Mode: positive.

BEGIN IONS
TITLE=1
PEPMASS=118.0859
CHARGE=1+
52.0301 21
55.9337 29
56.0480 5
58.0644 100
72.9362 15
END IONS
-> Composition C5H12NO2+; not identified further. Retention time: 0.2 min.
Annotated peaks: m/z 56.0480 C3H6N+; m/z 58.0644 C3H8N+

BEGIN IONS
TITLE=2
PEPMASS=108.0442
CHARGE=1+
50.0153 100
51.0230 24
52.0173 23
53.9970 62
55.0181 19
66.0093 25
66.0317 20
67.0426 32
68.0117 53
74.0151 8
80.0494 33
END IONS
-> Composition C6H6NO+; not identified further. Retention time: 0.3 min.
Annotated peaks: m/z 51.0230 C4H3+; m/z 53.9970 C2NO+; m/z 55.0181 C3H3O+; m/z 68.0117 C3H2NO+; m/z 80.0494 C5H6N+

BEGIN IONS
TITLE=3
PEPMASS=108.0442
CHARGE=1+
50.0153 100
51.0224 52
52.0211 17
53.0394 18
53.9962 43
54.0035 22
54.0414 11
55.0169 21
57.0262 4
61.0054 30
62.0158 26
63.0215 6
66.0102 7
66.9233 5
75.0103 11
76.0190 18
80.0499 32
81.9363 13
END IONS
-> Composition C6H6NO+; not identified further. Retention time: 0.4 min.
Annotated peaks: m/z 51.0224 C4H3+; m/z 53.0394 C4H5+; m/z 53.9962 C2NO+; m/z 55.0169 C3H3O+; m/z 80.0499 C5H6N+

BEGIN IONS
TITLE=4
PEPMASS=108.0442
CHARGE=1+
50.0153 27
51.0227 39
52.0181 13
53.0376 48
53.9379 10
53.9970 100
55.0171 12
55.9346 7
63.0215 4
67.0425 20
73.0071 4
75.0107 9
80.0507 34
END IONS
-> Composition C6H6NO+; not identified further. Retention time: 0.4 min.
Annotated peaks: m/z 51.0227 C4H3+; m/z 52.0181 C3H2N+; m/z 53.0376 C4H5+; m/z 53.9970 C2NO+; m/z 55.0171 C3H3O+; m/z 63.0215 C5H3+; m/z 80.0507 C5H6N+

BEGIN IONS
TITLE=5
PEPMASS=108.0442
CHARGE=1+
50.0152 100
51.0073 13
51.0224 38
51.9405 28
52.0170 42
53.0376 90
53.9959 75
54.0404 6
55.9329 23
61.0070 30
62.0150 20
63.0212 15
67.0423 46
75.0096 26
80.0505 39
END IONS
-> Composition C6H6NO+; not identified further. Retention time: 0.4 min.
Annotated peaks: m/z 51.0224 C4H3+; m/z 52.0170 C3H2N+; m/z 53.0376 C4H5+; m/z 53.9959 C2NO+; m/z 63.0212 C5H3+; m/z 80.0505 C5H6N+

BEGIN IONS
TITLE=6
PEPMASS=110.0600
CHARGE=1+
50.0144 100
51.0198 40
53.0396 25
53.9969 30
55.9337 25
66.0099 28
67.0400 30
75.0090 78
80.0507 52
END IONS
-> Ion C6H8NO+, likely [M+H]+ of C6H7NO; structure open. Retention time: 0.4 min.
Annotated peaks: m/z 53.0396 C4H5+; m/z 53.9969 C2NO+; m/z 80.0507 C5H6N+

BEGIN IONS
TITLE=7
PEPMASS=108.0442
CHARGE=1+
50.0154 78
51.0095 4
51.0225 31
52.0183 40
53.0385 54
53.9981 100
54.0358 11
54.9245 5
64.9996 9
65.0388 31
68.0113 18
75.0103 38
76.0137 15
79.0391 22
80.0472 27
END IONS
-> Composition C6H6NO+; not identified further. Retention time: 0.4 min.
Annotated peaks: m/z 51.0225 C4H3+; m/z 52.0183 C3H2N+; m/z 53.0385 C4H5+; m/z 53.9981 C2NO+; m/z 65.0388 C5H5+; m/z 68.0113 C3H2NO+

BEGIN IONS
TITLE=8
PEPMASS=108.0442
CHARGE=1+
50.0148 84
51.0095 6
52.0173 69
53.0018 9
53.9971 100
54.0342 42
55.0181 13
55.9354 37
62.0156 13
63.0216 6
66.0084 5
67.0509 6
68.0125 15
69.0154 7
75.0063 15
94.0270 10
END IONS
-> Tentative composition C6H6NO+. Retention time: 0.4 min.
Annotated peaks: m/z 52.0173 C3H2N+; m/z 53.0018 C3HO+; m/z 53.9971 C2NO+; m/z 54.0342 C3H4N+; m/z 55.0181 C3H3O+; m/z 68.0125 C3H2NO+; m/z 94.0270 C5H4NO+

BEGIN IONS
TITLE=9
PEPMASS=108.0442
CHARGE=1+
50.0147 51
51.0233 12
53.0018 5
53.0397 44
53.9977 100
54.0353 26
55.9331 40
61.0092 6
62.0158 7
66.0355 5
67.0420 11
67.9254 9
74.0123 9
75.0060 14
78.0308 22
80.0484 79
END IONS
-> Composition C6H6NO+; not identified further. Retention time: 0.4 min.
Annotated peaks: m/z 51.0233 C4H3+; m/z 53.0018 C3HO+; m/z 53.0397 C4H5+; m/z 53.9977 C2NO+; m/z 54.0353 C3H4N+; m/z 80.0484 C5H6N+

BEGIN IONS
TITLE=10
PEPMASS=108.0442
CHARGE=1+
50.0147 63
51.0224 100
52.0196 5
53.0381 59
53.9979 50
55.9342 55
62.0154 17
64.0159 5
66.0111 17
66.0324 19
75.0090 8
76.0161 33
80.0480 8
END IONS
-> Composition C6H6NO+; not identified further. Retention time: 0.4 min.
Annotated peaks: m/z 51.0224 C4H3+; m/z 53.0381 C4H5+; m/z 53.9979 C2NO+; m/z 66.0324 C4H4N+; m/z 80.0480 C5H6N+

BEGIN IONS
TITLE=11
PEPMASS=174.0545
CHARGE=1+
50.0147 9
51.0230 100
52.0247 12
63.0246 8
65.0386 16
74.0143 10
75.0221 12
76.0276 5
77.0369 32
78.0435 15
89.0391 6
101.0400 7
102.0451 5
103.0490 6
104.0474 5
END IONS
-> Composition C10H8NO2+; not identified further. Retention time: 0.5 min.
Annotated peaks: m/z 51.0230 C4H3+; m/z 65.0386 C5H5+; m/z 77.0369 C6H5+; m/z 89.0391 C7H5+

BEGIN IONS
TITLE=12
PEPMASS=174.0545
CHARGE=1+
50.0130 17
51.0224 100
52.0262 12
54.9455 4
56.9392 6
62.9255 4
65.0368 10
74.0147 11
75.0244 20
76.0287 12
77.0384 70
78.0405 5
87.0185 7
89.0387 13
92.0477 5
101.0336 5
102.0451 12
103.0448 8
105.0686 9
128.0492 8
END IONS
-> Composition C10H8NO2+; not identified further. Retention time: 0.5 min.
Annotated peaks: m/z 51.0224 C4H3+; m/z 65.0368 C5H5+; m/z 77.0384 C6H5+; m/z 89.0387 C7H5+; m/z 92.0477 C6H6N+; m/z 128.0492 C9H6N+

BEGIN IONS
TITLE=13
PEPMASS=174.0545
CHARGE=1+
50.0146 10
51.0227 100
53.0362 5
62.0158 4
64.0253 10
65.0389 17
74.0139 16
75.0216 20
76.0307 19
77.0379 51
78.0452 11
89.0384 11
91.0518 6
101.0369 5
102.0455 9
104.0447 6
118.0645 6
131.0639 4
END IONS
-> Composition C10H8NO2+; not identified further. Retention time: 0.5 min.
Annotated peaks: m/z 51.0227 C4H3+; m/z 65.0389 C5H5+; m/z 77.0379 C6H5+; m/z 89.0384 C7H5+; m/z 101.0369 C8H5+; m/z 118.0645 C8H8N+

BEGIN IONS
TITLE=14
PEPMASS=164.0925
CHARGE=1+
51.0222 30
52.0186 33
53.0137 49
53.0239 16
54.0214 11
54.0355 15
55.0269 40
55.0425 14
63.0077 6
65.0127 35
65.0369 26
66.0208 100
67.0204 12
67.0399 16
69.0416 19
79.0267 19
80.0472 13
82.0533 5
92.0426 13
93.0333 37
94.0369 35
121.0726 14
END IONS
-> Ion C7H10N5+, likely [M+H]+ of C7H9N5; structure open. Retention time: 0.5 min.
Annotated peaks: m/z 51.0222 C4H3+; m/z 52.0186 C3H2N+; m/z 53.0137 C2HN2+; m/z 65.0127 C3HN2+
Ranked candidates: 6-dimethylaminopurine, CN(C)c1ncnc2nc[nH]c12 as [M+H]+ (0.43); 3,9-dimethyladenine, Cn1cnc2c(N)nc[n+](C)c21 as [M]+ (0.12); not listed (0.45)

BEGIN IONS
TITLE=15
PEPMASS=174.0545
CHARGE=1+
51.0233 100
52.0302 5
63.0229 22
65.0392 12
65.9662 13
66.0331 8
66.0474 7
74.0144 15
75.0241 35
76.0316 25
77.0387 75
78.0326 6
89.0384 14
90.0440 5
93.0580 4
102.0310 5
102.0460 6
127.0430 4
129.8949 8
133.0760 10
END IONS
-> Composition C10H8NO2+; not identified further. Retention time: 0.5 min.
Annotated peaks: m/z 51.0233 C4H3+; m/z 63.0229 C5H3+; m/z 65.0392 C5H5+; m/z 66.0331 C4H4N+; m/z 77.0387 C6H5+; m/z 78.0326 C5H4N+; m/z 89.0384 C7H5+

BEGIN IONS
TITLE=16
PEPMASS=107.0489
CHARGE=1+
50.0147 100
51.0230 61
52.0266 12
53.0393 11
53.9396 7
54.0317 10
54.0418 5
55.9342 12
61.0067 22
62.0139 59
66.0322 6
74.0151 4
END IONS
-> Composition C7H7O+; not identified further. Retention time: 0.6 min.
Annotated peaks: m/z 51.0230 C4H3+; m/z 53.0393 C4H5+

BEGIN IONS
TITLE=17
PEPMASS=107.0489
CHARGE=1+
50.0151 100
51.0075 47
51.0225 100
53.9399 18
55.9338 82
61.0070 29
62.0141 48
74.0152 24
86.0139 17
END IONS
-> Composition C7H7O+; not identified further. Retention time: 0.6 min.
Annotated peaks: m/z 51.0225 C4H3+

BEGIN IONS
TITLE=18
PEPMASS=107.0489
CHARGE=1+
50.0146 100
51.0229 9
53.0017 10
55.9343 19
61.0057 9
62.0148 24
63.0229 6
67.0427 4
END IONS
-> Composition C7H7O+; not identified further. Retention time: 0.6 min.
Annotated peaks: m/z 51.0229 C4H3+; m/z 53.0017 C3HO+; m/z 63.0229 C5H3+

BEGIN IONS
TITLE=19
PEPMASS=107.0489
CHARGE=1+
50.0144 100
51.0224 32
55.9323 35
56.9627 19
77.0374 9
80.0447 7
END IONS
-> Composition C7H7O+; not identified further. Retention time: 0.7 min.
Annotated peaks: m/z 51.0224 C4H3+; m/z 77.0374 C6H5+

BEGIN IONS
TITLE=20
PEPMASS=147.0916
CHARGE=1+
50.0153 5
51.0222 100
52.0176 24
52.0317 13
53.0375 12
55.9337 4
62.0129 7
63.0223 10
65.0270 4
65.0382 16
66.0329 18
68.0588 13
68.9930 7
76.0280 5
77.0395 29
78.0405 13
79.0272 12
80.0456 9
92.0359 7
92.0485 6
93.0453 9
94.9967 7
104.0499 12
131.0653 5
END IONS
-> Ion C9H11N2+, likely [M+H]+ of C9H10N2; structure open. Retention time: 0.7 min.
Annotated peaks: m/z 51.0222 C4H3+; m/z 52.0176 C3H2N+; m/z 53.0375 C4H5+; m/z 63.0223 C5H3+; m/z 65.0382 C5H5+; m/z 66.0329 C4H4N+; m/z 77.0395 C6H5+; m/z 79.0272 C4H3N2+; m/z 92.0485 C6H6N+; m/z 93.0453 C5H5N2+; m/z 104.0499 C7H6N+
Ranked candidates for C9H10N2 [M+H]+: Dimethylbenzimidazole, Cc1cc2nc[nH]c2cc1C (0.44); not listed (0.56)

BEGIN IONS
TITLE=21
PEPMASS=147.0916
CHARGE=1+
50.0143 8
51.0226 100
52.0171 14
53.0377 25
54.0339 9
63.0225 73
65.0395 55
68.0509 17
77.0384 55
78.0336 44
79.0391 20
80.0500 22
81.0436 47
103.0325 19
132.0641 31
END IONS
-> Ion C9H11N2+, likely [M+H]+ of C9H10N2; structure open. Retention time: 0.7 min.
Annotated peaks: m/z 51.0226 C4H3+; m/z 52.0171 C3H2N+; m/z 53.0377 C4H5+; m/z 54.0339 C3H4N+; m/z 63.0225 C5H3+; m/z 65.0395 C5H5+; m/z 77.0384 C6H5+; m/z 78.0336 C5H4N+; m/z 80.0500 C5H6N+; m/z 81.0436 C4H5N2+
Ranked candidates for C9H10N2 [M+H]+: Dimethylbenzimidazole, Cc1cc2nc[nH]c2cc1C (0.50); 1,3-Dimethylpyrrolo[1,2-a]pyrazine, Cc1cn2cccc2c(C)n1 (0.06); 3,4-Dimethylpyrrolo[1,2-a]pyrazine, Cc1ncc2cccn2c1C (0.05); not listed (0.39)

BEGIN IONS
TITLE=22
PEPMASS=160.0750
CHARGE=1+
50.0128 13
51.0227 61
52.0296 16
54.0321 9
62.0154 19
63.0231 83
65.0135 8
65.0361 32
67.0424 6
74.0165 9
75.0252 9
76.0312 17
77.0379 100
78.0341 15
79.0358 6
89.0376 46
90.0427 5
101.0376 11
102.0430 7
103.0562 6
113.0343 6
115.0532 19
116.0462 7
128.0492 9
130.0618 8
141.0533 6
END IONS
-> Composition C10H10NO+; not identified further. Retention time: 0.7 min.
Annotated peaks: m/z 51.0227 C4H3+; m/z 54.0321 C3H4N+; m/z 63.0231 C5H3+; m/z 77.0379 C6H5+; m/z 78.0341 C5H4N+; m/z 89.0376 C7H5+; m/z 101.0376 C8H5+; m/z 115.0532 C9H7+; m/z 128.0492 C9H6N+

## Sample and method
Sample origin: Antarctic bacteria
Instrument: Agilent QTOF
Preparation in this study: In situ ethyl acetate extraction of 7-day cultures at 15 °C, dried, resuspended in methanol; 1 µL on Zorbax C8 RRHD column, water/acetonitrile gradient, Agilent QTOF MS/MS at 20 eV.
Medium: M2
Study: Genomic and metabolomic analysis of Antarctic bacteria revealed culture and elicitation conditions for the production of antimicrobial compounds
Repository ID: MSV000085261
